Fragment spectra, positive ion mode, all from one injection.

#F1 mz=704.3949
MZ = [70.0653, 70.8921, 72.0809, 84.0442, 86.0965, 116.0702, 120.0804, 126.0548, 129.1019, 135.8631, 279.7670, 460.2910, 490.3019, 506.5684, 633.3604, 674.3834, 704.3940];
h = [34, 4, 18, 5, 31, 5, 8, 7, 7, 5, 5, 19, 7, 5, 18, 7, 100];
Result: Ion C32H55N7NaO9+, likely [M+Na]+ of C32H55N7O9; structure open. Class: Polypeptides. This ion alone may not settle the call. Observed at 2.4 min.
Assigned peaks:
- m/z 70.0653 C4H8N+
- m/z 72.0809 C4H10N+
- m/z 84.0442 C4H6NO+
- m/z 86.0965 C5H12N+
- m/z 116.0702 C5H10NO2+
- m/z 120.0804 C8H10N+
- m/z 126.0548 C6H8NO2+
- m/z 129.1019 C6H13N2O+
- m/z 674.3834 C31H53N7NaO8+ (CH2O lost)
- m/z 704.3940 precursor

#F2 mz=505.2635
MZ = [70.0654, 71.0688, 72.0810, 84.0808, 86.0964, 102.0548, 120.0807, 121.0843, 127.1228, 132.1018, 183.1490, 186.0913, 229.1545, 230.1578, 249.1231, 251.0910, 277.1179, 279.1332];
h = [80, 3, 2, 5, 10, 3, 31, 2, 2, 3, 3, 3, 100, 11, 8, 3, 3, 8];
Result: Ion C25H37N4O7+, likely [M+H]+ of C25H36N4O7; structure open. Observed at 2.5 min.
Assigned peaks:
- m/z 70.0654 C4H8N+
- m/z 84.0808 C5H10N+
- m/z 86.0964 C5H12N+
- m/z 120.0807 C8H10N+
- m/z 229.1545 C11H21N2O3+
- m/z 249.1231 C13H17N2O3+
- m/z 279.1332 C14H19N2O4+

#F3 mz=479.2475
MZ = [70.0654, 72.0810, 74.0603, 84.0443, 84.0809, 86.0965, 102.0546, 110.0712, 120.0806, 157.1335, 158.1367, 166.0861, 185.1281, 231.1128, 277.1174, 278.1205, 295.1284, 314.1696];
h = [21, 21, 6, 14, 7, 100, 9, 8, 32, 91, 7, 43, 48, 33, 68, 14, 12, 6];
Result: Ion C23H35N4O7+, likely [M+H]+ of C23H34N4O7; structure open. Observed at 2.5 min.
Assigned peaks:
- m/z 70.0654 C4H8N+
- m/z 72.0810 C4H10N+
- m/z 74.0603 C3H8NO+
- m/z 84.0443 C4H6NO+
- m/z 84.0809 C5H10N+
- m/z 86.0965 C5H12N+
- m/z 102.0546 C4H8NO2+
- m/z 110.0712 C5H8N3+
- m/z 120.0806 C8H10N+
- m/z 157.1335 C8H17N2O+
- m/z 166.0861 C9H12NO2+
- m/z 185.1281 C9H17N2O2+
- m/z 231.1128 C13H15N2O2+
- m/z 277.1174 C14H17N2O4+
- m/z 295.1284 C14H19N2O5+ (C9H16N2O2 lost)
- m/z 314.1696 C14H24N3O5+ (C9H11NO2 lost)

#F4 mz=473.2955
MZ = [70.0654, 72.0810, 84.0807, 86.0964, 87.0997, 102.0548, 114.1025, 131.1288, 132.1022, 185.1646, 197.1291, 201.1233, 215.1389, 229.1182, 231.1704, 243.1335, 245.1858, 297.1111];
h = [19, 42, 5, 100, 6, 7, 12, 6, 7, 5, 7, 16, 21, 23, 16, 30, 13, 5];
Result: Ion C22H41N4O7+, likely [M+H]+ of C22H40N4O7; structure open. Observed at 2.5 min.
Assigned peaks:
- m/z 70.0654 C4H8N+
- m/z 72.0810 C4H10N+
- m/z 84.0807 C5H10N+
- m/z 86.0964 C5H12N+
- m/z 102.0548 C4H8NO2+
- m/z 114.1025 C5H12N3+
- m/z 131.1288 C5H15N4+
- m/z 132.1022 C6H14NO2+
- m/z 185.1646 C10H21N2O+
- m/z 197.1291 C10H17N2O2+
- m/z 201.1233 C9H17N2O3+
- m/z 215.1389 C10H19N2O3+
- m/z 229.1182 C10H17N2O4+
- m/z 231.1704 C11H23N2O3+
- m/z 243.1335 C11H19N2O4+
- m/z 245.1858 C12H25N2O3+

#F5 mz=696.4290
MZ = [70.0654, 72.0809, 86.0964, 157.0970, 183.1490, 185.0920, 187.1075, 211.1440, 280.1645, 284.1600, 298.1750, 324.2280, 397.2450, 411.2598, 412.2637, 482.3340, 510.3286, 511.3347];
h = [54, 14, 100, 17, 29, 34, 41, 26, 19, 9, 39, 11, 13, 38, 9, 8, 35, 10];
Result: Ion C33H58N7O9+, likely [M+H]+ of C33H57N7O9; structure open. Class: Polypeptides. Observed at 2.6 min.
Assigned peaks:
- m/z 70.0654 C4H8N+
- m/z 72.0809 C4H10N+
- m/z 86.0964 C5H12N+
- m/z 157.0970 C7H13N2O2+
- m/z 183.1490 C10H19N2O+
- m/z 185.0920 C8H13N2O3+
- m/z 187.1075 C8H15N2O3+
- m/z 211.1440 C11H19N2O2+
- m/z 280.1645 C14H22N3O3+
- m/z 298.1750 C14H24N3O4+
- m/z 324.2280 C17H30N3O3+
- m/z 510.3286 C25H44N5O6+ (C8H14N2O3 lost)

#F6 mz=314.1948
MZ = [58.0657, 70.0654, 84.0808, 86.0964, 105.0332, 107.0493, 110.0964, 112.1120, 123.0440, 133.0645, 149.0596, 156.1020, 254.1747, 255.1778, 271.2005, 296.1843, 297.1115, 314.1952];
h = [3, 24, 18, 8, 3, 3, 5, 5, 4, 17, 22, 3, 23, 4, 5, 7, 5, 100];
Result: Formula C16H27NO5 ([M+H]+), rings plus double bonds: 4. No structure assigned. Observed at 2.6 min.
Assigned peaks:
- m/z 58.0657 C3H8N+
- m/z 70.0654 C4H8N+
- m/z 84.0808 C5H10N+
- m/z 86.0964 C5H12N+
- m/z 105.0332 C7H5O+
- m/z 107.0493 C7H7O+
- m/z 110.0964 C7H12N+
- m/z 112.1120 C7H14N+
- m/z 123.0440 C7H7O2+ (C9H21NO3 lost)
- m/z 133.0645 C9H9O+ (C7H19NO4 lost)
- m/z 149.0596 C9H9O2+ (C7H19NO3 lost)
- m/z 156.1020 C8H14NO2+ (C8H14O3 lost)
- m/z 254.1747 C14H24NO3+ (C2H4O2 lost)
- m/z 296.1843 C16H26NO4+ (H2O lost)
- m/z 314.1952 precursor

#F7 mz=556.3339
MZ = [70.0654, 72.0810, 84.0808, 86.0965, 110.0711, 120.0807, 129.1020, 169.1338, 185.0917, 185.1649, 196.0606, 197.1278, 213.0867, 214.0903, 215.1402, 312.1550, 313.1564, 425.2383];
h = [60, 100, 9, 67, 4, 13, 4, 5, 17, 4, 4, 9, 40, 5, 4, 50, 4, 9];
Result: Ion C26H46N5O8+, likely [M+H]+ of C26H45N5O8; structure open. Observed at 2.6 min.
Assigned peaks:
- m/z 70.0654 C4H8N+
- m/z 72.0810 C4H10N+
- m/z 84.0808 C5H10N+
- m/z 86.0965 C5H12N+
- m/z 110.0711 C5H8N3+
- m/z 120.0807 C8H10N+
- m/z 129.1020 C6H13N2O+
- m/z 169.1338 C9H17N2O+
- m/z 185.0917 C8H13N2O3+
- m/z 185.1649 C10H21N2O+
- m/z 197.1278 C10H17N2O2+
- m/z 213.0867 C9H13N2O4+
- m/z 312.1550 C14H22N3O5+
- m/z 425.2383 C20H33N4O6+ (C6H13NO2 lost)

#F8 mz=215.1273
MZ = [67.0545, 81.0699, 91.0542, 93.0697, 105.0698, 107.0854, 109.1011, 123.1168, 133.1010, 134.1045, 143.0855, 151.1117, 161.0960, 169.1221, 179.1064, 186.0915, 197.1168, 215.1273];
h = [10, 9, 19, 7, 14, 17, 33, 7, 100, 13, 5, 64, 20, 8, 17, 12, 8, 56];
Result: The ion is C11H19O4+. Observed at 2.7 min.
Assigned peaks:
- m/z 67.0545 C5H7+ (C6H12O4 lost)
- m/z 81.0699 C6H9+ (C5H10O4 lost)
- m/z 91.0542 C7H7+ (C4H12O4 lost)
- m/z 93.0697 C7H9+ (C4H10O4 lost)
- m/z 105.0698 C8H9+ (C3H10O4 lost)
- m/z 107.0854 C8H11+ (C3H8O4 lost)
- m/z 109.1011 C8H13+ (C3H6O4 lost)
- m/z 123.1168 C9H15+ (C2H4O4 lost)
- m/z 133.1010 C10H13+ (CH6O4 lost)
- m/z 143.0855 C11H11+ (H8O4 lost)
- m/z 151.1117 C10H15O+ (CH2O2 + H2O lost)
- m/z 161.0960 C11H13O+ (3 H2O lost)
- m/z 169.1221 C10H17O2+ (CH2O2 lost)
- m/z 179.1064 C11H15O2+ (2 H2O lost)
- m/z 197.1168 C11H17O3+ (H2O lost)
- m/z 215.1273 precursor

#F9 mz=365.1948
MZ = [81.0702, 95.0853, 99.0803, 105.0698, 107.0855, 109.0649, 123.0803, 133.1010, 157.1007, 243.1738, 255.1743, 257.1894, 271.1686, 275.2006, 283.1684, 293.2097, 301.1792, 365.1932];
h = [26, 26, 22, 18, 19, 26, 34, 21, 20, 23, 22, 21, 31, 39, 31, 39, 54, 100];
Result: Ion C20H29O6+; neutral C20H28O6, RDBE 7; structure open. Observed at 2.7 min.
Assigned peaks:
- m/z 81.0702 C6H9+
- m/z 95.0853 C7H11+
- m/z 99.0803 C6H11O+
- m/z 105.0698 C8H9+
- m/z 107.0855 C8H11+
- m/z 109.0649 C7H9O+
- m/z 123.0803 C8H11O+
- m/z 133.1010 C10H13+
- m/z 157.1007 C12H13+
- m/z 243.1738 C17H23O+ (C3H6O5 lost)
- m/z 255.1743 C18H23O+ (C2H6O5 lost)
- m/z 257.1894 C18H25O+ (C2H4O5 lost)
- m/z 271.1686 C18H23O2+ (C2H6O4 lost)
- m/z 275.2006 C18H27O2+ (C2H2O4 lost)
- m/z 283.1684 C19H23O2+ (CH6O4 lost)
- m/z 293.2097 C18H29O3+ (C2O3 lost)
- m/z 301.1792 C19H25O3+ (CH2O2 + H2O lost)
- m/z 365.1932 precursor

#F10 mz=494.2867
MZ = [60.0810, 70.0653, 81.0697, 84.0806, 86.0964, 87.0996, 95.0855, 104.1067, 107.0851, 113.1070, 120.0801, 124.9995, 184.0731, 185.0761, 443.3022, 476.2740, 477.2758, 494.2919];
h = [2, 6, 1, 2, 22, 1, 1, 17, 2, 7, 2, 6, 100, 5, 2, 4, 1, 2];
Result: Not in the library, but it fragments like PC 16:0 offset by -16.0313 = -CH4. Ion C23H45NO8P+, neutral C23H44NO8P. The scaffold is a hypothesis. Observed at 3.0 min.
Assigned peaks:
- m/z 70.0653 C4H8N+
- m/z 81.0697 C6H9+
- m/z 86.0964 C5H12N+
- m/z 95.0855 C7H11+
- m/z 104.1067 C5H14NO+
- m/z 124.9995 C2H6O4P+
- m/z 184.0731 C5H15NO4P+
- m/z 476.2740 C23H43NO7P+ (H2O lost)
- m/z 494.2919 precursor

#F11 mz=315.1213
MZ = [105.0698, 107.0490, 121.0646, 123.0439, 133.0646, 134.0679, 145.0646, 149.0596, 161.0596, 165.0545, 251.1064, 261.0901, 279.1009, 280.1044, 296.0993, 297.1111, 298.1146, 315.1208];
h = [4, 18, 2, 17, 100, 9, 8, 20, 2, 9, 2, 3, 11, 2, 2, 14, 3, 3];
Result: The ion is C18H19O5+. Class: Furanoid lignans. Observed at 3.0 min.
Assigned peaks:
- m/z 107.0490 C7H7O+
- m/z 123.0439 C7H7O2+ (C11H12O3 lost)
- m/z 133.0646 C9H9O+ (C9H10O4 lost)
- m/z 145.0646 C10H9O+ (C8H10O4 lost)
- m/z 149.0596 C9H9O2+ (C9H10O3 lost)
- m/z 165.0545 C9H9O3+ (C9H10O2 lost)
- m/z 279.1009 C18H15O3+ (2 H2O lost)
- m/z 297.1111 C18H17O4+ (H2O lost)
- m/z 315.1208 precursor

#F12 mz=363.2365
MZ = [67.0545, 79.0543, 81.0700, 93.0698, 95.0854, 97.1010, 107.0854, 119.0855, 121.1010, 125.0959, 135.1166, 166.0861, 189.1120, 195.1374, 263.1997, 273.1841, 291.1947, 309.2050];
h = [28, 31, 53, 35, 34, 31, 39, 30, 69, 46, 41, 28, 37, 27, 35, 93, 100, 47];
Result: Ion C18H35O7+, likely [M+H]+ of C18H34O7; structure open. Observed at 3.1 min.
Assigned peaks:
- m/z 67.0545 C5H7+
- m/z 79.0543 C6H7+
- m/z 81.0700 C6H9+
- m/z 93.0698 C7H9+
- m/z 95.0854 C7H11+
- m/z 97.1010 C7H13+
- m/z 107.0854 C8H11+
- m/z 119.0855 C9H11+
- m/z 125.0959 C8H13O+
- m/z 135.1166 C10H15+
- m/z 189.1120 C9H17O4+ (C9H18O3 lost)
- m/z 195.1374 C12H19O2+ (C6H16O5 lost)
- m/z 263.1997 C17H27O2+ (CH8O5 lost)
- m/z 273.1841 C18H25O2+ (H10O5 lost)
- m/z 291.1947 C18H27O3+ (H8O4 lost)
- m/z 309.2050 C18H29O4+ (3 H2O lost)

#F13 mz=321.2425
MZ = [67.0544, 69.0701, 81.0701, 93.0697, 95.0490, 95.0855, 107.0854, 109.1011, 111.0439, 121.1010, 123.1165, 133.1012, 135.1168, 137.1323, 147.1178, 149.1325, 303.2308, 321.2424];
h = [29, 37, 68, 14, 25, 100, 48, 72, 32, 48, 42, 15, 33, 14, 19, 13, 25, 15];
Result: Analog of FA 18:3 methyl ester; mass difference +27.9949, +CO. Likely C20H32O3, observed as [M+H]+. The scaffold is a hypothesis. Observed at 3.2 min.
Assigned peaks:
- m/z 67.0544 C5H7+
- m/z 69.0701 C5H9+
- m/z 81.0701 C6H9+
- m/z 93.0697 C7H9+
- m/z 95.0490 C6H7O+
- m/z 95.0855 C7H11+
- m/z 107.0854 C8H11+
- m/z 109.1011 C8H13+
- m/z 123.1165 C9H15+ (C11H18O3 lost)
- m/z 133.1012 C10H13+ (C10H20O3 lost)
- m/z 135.1168 C10H15+ (C10H18O3 lost)
- m/z 137.1323 C10H17+ (C10H16O3 lost)
- m/z 149.1325 C11H17+ (C9H16O3 lost)
- m/z 321.2424 precursor

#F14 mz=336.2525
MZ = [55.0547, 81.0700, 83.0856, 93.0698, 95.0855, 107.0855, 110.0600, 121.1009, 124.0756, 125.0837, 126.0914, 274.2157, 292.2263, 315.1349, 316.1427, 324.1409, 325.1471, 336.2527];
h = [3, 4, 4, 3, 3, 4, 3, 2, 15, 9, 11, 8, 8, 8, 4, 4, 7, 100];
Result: Ion C20H34NO3+, likely [M+H]+ of C20H33NO3; structure open. Observed at 3.2 min.
Assigned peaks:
- m/z 55.0547 C4H7+
- m/z 81.0700 C6H9+
- m/z 83.0856 C6H11+
- m/z 93.0698 C7H9+
- m/z 95.0855 C7H11+
- m/z 107.0855 C8H11+
- m/z 110.0600 C6H8NO+
- m/z 124.0756 C7H10NO+
- m/z 126.0914 C7H12NO+
- m/z 274.2157 C18H28NO+ (C2H6O2 lost)
- m/z 292.2263 C18H30NO2+ (C2H4O lost)
- m/z 336.2527 precursor

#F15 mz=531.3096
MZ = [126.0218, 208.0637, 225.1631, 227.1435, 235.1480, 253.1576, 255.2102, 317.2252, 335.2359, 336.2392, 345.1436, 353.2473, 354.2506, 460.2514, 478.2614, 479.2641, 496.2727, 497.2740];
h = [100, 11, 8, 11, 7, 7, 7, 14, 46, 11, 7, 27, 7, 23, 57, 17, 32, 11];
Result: Ion formula probably C26H47N2O7S+. Class: Steroids and steroid derivatives. Observed at 3.3 min.
Structure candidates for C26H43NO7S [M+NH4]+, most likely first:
- CC(CCC(=O)NCCS(=O)(=O)O)C1CCC2C3C(=O)C(O)C4CC(O)CCC4(C)C3CCC12C (in silico), p=14%
- other, p=86%
Assigned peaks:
- m/z 126.0218 C2H8NO3S+
- m/z 208.0637 C7H14NO4S+
- m/z 225.1631 C17H21+
- m/z 227.1435 C16H19O+
- m/z 255.2102 C19H27+
- m/z 460.2514 C26H38NO4S+ (H9NO3 lost)
- m/z 478.2614 C26H40NO5S+ (2 H2O + NH3 lost)
- m/z 496.2727 C26H42NO6S+ (H2O + NH3 lost)

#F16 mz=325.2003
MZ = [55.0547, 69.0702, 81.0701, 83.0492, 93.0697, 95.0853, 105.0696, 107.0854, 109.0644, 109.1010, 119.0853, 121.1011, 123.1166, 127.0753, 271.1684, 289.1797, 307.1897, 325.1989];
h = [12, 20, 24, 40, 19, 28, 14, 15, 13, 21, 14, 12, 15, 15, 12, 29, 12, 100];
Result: The ion is C18H29O5+. Observed at 3.3 min.
Assigned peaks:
- m/z 55.0547 C4H7+
- m/z 69.0702 C5H9+
- m/z 81.0701 C6H9+
- m/z 83.0492 C5H7O+
- m/z 93.0697 C7H9+
- m/z 95.0853 C7H11+
- m/z 105.0696 C8H9+
- m/z 107.0854 C8H11+
- m/z 109.0644 C7H9O+
- m/z 109.1010 C8H13+
- m/z 119.0853 C9H11+
- m/z 123.1166 C9H15+
- m/z 127.0753 C7H11O2+ (C11H18O3 lost)
- m/z 271.1684 C18H23O2+ (3 H2O lost)
- m/z 289.1797 C18H25O3+ (2 H2O lost)
- m/z 307.1897 C18H27O4+ (H2O lost)
- m/z 325.1989 precursor

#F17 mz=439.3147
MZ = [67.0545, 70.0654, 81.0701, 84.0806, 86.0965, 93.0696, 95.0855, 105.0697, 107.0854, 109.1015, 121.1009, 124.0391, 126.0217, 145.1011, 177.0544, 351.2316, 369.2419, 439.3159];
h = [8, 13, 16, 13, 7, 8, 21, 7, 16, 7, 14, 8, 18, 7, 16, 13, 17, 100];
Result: The ion is C22H44N2NaO5+. This ion alone may not settle the call. Observed at 3.3 min.
Assigned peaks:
- m/z 67.0545 C5H7+
- m/z 70.0654 C4H8N+
- m/z 81.0701 C6H9+
- m/z 84.0806 C5H10N+
- m/z 86.0965 C5H12N+
- m/z 93.0696 C7H9+
- m/z 95.0855 C7H11+
- m/z 105.0697 C8H9+
- m/z 107.0854 C8H11+
- m/z 109.1015 C8H13+
- m/z 124.0391 C6H6NO2+
- m/z 145.1011 C11H13+
- m/z 177.0544 C10H9O3+
- m/z 439.3159 precursor

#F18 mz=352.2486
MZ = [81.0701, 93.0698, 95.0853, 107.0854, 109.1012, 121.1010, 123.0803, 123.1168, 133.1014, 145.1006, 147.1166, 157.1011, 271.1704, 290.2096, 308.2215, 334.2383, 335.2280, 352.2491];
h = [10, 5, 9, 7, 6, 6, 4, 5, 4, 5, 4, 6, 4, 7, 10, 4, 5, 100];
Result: Ion formula probably C20H34NO4+. Observed at 3.4 min.
Assigned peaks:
- m/z 81.0701 C6H9+
- m/z 93.0698 C7H9+
- m/z 95.0853 C7H11+
- m/z 107.0854 C8H11+
- m/z 109.1012 C8H13+
- m/z 123.0803 C8H11O+
- m/z 123.1168 C9H15+
- m/z 133.1014 C10H13+
- m/z 145.1006 C11H13+
- m/z 147.1166 C11H15+
- m/z 157.1011 C12H13+ (C8H21NO4 lost)
- m/z 271.1704 C18H23O2+ (C2H11NO2 lost)
- m/z 290.2096 C18H28NO2+ (C2H6O2 lost)
- m/z 308.2215 C18H30NO3+ (C2H4O lost)
- m/z 334.2383 C20H32NO3+ (H2O lost)
- m/z 352.2491 precursor

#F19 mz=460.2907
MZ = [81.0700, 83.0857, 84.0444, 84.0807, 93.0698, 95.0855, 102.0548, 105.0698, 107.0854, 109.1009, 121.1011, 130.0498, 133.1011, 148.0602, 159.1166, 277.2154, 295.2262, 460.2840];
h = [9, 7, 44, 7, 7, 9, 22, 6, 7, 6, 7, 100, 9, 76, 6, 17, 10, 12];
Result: Ion C23H42NO8+, likely [M+H]+ of C23H41NO8; structure open. Class: Carboxylic acids and derivatives. Observed at 3.4 min.
Assigned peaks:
- m/z 81.0700 C6H9+
- m/z 83.0857 C6H11+
- m/z 84.0444 C4H6NO+
- m/z 84.0807 C5H10N+
- m/z 93.0698 C7H9+
- m/z 95.0855 C7H11+
- m/z 102.0548 C4H8NO2+
- m/z 105.0698 C8H9+
- m/z 107.0854 C8H11+
- m/z 109.1009 C8H13+
- m/z 130.0498 C5H8NO3+
- m/z 133.1011 C10H13+
- m/z 148.0602 C5H10NO4+
- m/z 159.1166 C12H15+
- m/z 277.2154 C18H29O2+ (C5H13NO6 lost)
- m/z 295.2262 C18H31O3+ (C5H11NO5 lost)

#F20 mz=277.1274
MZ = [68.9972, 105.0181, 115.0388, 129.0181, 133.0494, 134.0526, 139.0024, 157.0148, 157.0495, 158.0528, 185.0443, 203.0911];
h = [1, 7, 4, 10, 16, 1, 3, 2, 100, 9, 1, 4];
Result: [M+H]+ of Triethyl citrate (C12H20O7); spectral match. CCOC(=O)CC(O)(CC(=O)OCC)C(=O)OCC. (Organic acids and derivatives / Carboxylic acids and derivatives). Observed at 3.4 min.
Assigned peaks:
- m/z 68.9972 C3HO2+
- m/z 105.0181 C3H5O4+ (C9H16O3 lost)
- m/z 115.0388 C5H7O3+ (C7H14O4 lost)
- m/z 129.0181 C5H5O4+ (C7H16O3 lost)
- m/z 133.0494 C5H9O4+ (C7H12O3 lost)
- m/z 157.0495 C7H9O4+ (C5H12O3 lost)
- m/z 203.0911 C9H15O5+ (C3H6O2 lost)

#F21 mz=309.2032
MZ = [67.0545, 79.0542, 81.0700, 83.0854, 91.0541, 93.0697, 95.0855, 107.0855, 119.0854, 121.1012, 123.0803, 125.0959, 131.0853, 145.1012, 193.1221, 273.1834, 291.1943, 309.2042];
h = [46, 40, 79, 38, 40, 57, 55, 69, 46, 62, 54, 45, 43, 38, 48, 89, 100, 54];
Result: The ion is C18H29O4+. Observed at 3.5 min.
Assigned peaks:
- m/z 67.0545 C5H7+
- m/z 79.0542 C6H7+
- m/z 81.0700 C6H9+
- m/z 83.0854 C6H11+
- m/z 91.0541 C7H7+
- m/z 93.0697 C7H9+
- m/z 95.0855 C7H11+
- m/z 107.0855 C8H11+
- m/z 119.0854 C9H11+ (C9H18O4 lost)
- m/z 123.0803 C8H11O+ (C10H18O3 lost)
- m/z 125.0959 C8H13O+ (C10H16O3 lost)
- m/z 131.0853 C10H11+ (C8H18O4 lost)
- m/z 145.1012 C11H13+ (C7H16O4 lost)
- m/z 193.1221 C12H17O2+ (C6H12O2 lost)
- m/z 273.1834 C18H25O2+ (2 H2O lost)
- m/z 291.1943 C18H27O3+ (H2O lost)
- m/z 309.2042 precursor

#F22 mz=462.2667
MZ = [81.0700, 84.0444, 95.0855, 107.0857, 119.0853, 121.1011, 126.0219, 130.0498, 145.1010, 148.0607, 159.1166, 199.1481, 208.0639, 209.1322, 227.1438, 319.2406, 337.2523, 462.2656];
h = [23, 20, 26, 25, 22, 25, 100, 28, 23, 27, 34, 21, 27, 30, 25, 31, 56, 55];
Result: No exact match. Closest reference: (((7a,12b)-7,12-dihydroxy-24-oxocholan-24-yl)amino)ethanesulfonic acid, CC(CCC(=O)NCCS(=O)(=O)O)C1CCC2C3C(O)CC4CCCCC4(C)C3CC(O)C12C ([M+H-2H2O]+ 464.2829), shifted by -2.0157 (-H2). That gives C26H40NO4S+. Treat the relationship as a lead only. Observed at 3.6 min.
Assigned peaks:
- m/z 81.0700 C6H9+
- m/z 95.0855 C7H11+
- m/z 107.0857 C8H11+
- m/z 119.0853 C9H11+
- m/z 126.0219 C2H8NO3S+
- m/z 145.1010 C11H13+
- m/z 159.1166 C12H15+
- m/z 199.1481 C15H19+
- m/z 208.0639 C7H14NO4S+
- m/z 209.1322 C16H17+
- m/z 227.1438 C16H19O+
- m/z 319.2406 C24H31+ (C2H9NO4S lost)
- m/z 337.2523 C24H33O+ (C2H7NO3S lost)
- m/z 462.2656 precursor

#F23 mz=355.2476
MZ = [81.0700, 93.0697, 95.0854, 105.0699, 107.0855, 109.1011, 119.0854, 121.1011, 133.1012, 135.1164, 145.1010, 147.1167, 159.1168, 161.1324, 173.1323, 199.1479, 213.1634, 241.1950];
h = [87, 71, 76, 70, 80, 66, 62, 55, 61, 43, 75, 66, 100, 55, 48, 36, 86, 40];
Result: Ion formula probably C20H35O5+. Observed at 3.7 min.
Assigned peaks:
- m/z 81.0700 C6H9+
- m/z 93.0697 C7H9+
- m/z 95.0854 C7H11+
- m/z 105.0699 C8H9+
- m/z 107.0855 C8H11+
- m/z 109.1011 C8H13+
- m/z 119.0854 C9H11+
- m/z 133.1012 C10H13+
- m/z 135.1164 C10H15+
- m/z 145.1010 C11H13+
- m/z 147.1167 C11H15+
- m/z 159.1168 C12H15+ (C8H20O5 lost)
- m/z 161.1324 C12H17+ (C8H18O5 lost)
- m/z 173.1323 C13H17+ (C7H18O5 lost)
- m/z 241.1950 C18H25+ (C2H10O5 lost)

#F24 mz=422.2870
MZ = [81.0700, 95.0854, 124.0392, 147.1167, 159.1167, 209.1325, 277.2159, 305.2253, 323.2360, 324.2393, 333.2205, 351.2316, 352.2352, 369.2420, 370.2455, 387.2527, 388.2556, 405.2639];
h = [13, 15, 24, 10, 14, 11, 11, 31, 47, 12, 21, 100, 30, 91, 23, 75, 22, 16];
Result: The ion is C24H40NO5+. Class: Steroids and steroid derivatives. Observed at 3.8 min.
Assigned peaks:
- m/z 81.0700 C6H9+
- m/z 95.0854 C7H11+
- m/z 147.1167 C11H15+
- m/z 159.1167 C12H15+
- m/z 209.1325 C16H17+
- m/z 277.2159 C18H29O2+ (C6H11NO3 lost)
- m/z 305.2253 C23H29+ (CH11NO5 lost)
- m/z 323.2360 C23H31O+ (CH9NO4 lost)
- m/z 333.2205 C24H29O+ (H11NO4 lost)
- m/z 351.2316 C24H31O2+ (H9NO3 lost)
- m/z 369.2420 C24H33O3+ (2 H2O + NH3 lost)
- m/z 387.2527 C24H35O4+ (H2O + NH3 lost)
- m/z 405.2639 C24H37O5+ (NH3 lost)

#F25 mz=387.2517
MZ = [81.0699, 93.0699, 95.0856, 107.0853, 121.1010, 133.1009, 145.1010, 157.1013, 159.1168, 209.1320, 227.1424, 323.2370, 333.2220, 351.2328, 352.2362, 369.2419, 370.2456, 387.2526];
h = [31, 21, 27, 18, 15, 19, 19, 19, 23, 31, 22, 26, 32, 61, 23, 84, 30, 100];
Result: Level 3: related to the [M+H]+ ion of 3a,7k-chenodeoxy-cholic-acid, CC(CCC(=O)O)C1CCC2C3C(=O)CC4CC(O)CCC4(C)C3CCC12C, with -H4 (-4.0313 Da). So [M+H]+ of C24H34O4. The scaffold is a hypothesis. Observed at 3.9 min.
Assigned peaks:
- m/z 81.0699 C6H9+
- m/z 93.0699 C7H9+
- m/z 95.0856 C7H11+
- m/z 107.0853 C8H11+
- m/z 133.1009 C10H13+
- m/z 145.1010 C11H13+
- m/z 157.1013 C12H13+
- m/z 159.1168 C12H15+
- m/z 209.1320 C16H17+ (C8H18O4 lost)
- m/z 227.1424 C16H19O+ (C8H16O3 lost)
- m/z 333.2220 C24H29O+ (3 H2O lost)
- m/z 351.2328 C24H31O2+ (2 H2O lost)
- m/z 369.2419 C24H33O3+ (H2O lost)
- m/z 387.2526 precursor

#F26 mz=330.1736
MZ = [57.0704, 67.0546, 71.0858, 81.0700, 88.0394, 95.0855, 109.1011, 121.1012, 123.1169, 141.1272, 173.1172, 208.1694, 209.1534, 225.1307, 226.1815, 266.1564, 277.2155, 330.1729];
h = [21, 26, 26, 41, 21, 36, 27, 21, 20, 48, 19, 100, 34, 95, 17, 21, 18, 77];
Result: The ion is C16H28NO4S+. Class: Carboxylic acids and derivatives. Observed at 3.9 min.
Assigned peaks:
- m/z 57.0704 C4H9+
- m/z 67.0546 C5H7+
- m/z 71.0858 C5H11+
- m/z 81.0700 C6H9+
- m/z 88.0394 C3H6NO2+
- m/z 95.0855 C7H11+
- m/z 109.1011 C8H13+
- m/z 123.1169 C9H15+
- m/z 141.1272 C9H17O+ (C7H11NO3S lost)
- m/z 173.1172 C9H17O3+ (C7H11NOS lost)
- m/z 208.1694 C13H22NO+ (C3H6O3S lost)
- m/z 209.1534 C13H21O2+ (C3H7NO2S lost)
- m/z 225.1307 C13H21OS+ (C3H7NO3 lost)
- m/z 266.1564 C15H24NOS+ (CH2O2 + H2O lost)
- m/z 330.1729 precursor

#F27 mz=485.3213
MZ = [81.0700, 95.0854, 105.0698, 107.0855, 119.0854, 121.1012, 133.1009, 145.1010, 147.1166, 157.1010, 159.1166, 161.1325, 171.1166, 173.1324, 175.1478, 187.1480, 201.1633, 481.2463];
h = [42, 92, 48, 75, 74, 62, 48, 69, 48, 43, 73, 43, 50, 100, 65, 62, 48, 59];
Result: The ion is C30H45O5+. Class: Prenol lipids. Observed at 4.0 min.
Assigned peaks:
- m/z 81.0700 C6H9+
- m/z 95.0854 C7H11+
- m/z 105.0698 C8H9+
- m/z 107.0855 C8H11+
- m/z 119.0854 C9H11+
- m/z 133.1009 C10H13+
- m/z 145.1010 C11H13+
- m/z 147.1166 C11H15+
- m/z 157.1010 C12H13+
- m/z 159.1166 C12H15+
- m/z 161.1325 C12H17+
- m/z 171.1166 C13H15+
- m/z 173.1324 C13H17+
- m/z 175.1478 C13H19+
- m/z 187.1480 C14H19+
- m/z 201.1633 C15H21+

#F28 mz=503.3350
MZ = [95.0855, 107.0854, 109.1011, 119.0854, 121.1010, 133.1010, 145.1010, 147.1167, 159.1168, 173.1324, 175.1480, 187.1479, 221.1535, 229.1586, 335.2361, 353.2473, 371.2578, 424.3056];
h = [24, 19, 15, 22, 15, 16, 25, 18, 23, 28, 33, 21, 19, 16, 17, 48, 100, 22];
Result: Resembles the [M+H-H2O]+ spectrum of alisol F (CC1CC(C(O)C(C)(C)O)OC2CC3(C)C(=C12)CC(O)C1C2(C)CCC(=O)C(C)(C)C2CCC13C, m/z 471.3469); the precursor differs by +O2. That gives C30H47O6+. The formula is firmer than the structure. Observed at 4.0 min.
Assigned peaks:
- m/z 95.0855 C7H11+
- m/z 107.0854 C8H11+
- m/z 109.1011 C8H13+
- m/z 119.0854 C9H11+
- m/z 133.1010 C10H13+
- m/z 145.1010 C11H13+
- m/z 147.1167 C11H15+
- m/z 159.1168 C12H15+
- m/z 173.1324 C13H17+
- m/z 175.1480 C13H19+
- m/z 187.1479 C14H19+
- m/z 221.1535 C14H21O2+
- m/z 229.1586 C16H21O+
- m/z 353.2473 C24H33O2+ (C6H14O4 lost)
- m/z 371.2578 C24H35O3+ (C6H12O3 lost)

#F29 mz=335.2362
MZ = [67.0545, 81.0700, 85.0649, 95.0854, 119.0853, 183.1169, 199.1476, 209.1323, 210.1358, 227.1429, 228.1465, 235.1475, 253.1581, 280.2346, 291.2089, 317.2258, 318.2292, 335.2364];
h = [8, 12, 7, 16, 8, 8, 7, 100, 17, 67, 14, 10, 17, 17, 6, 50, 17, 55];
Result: Ion formula probably C24H31O+. Co-elutes with F28, which gives this ion as a fragment: possibly formed in the source. Observed at 4.0 min.
Assigned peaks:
- m/z 67.0545 C5H7+
- m/z 81.0700 C6H9+
- m/z 85.0649 C5H9O+
- m/z 95.0854 C7H11+
- m/z 119.0853 C9H11+
- m/z 183.1169 C14H15+ (C10H16O lost)
- m/z 199.1476 C15H19+ (C9H12O lost)
- m/z 209.1323 C16H17+ (C8H14O lost)
- m/z 227.1429 C16H19O+ (C8H12 lost)
- m/z 235.1475 C18H19+ (C6H12O lost)
- m/z 253.1581 C18H21O+ (C6H10 lost)
- m/z 291.2089 C22H27+ (C2H4O lost)
- m/z 317.2258 C24H29+ (H2O lost)
- m/z 335.2364 precursor

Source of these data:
Sample origin: Mus musculus
Acquired on: Q Exactive
Method: C18 UHPLC, Q Exactive, positive mode
Material: feces
Strain: C57BL/6N
Data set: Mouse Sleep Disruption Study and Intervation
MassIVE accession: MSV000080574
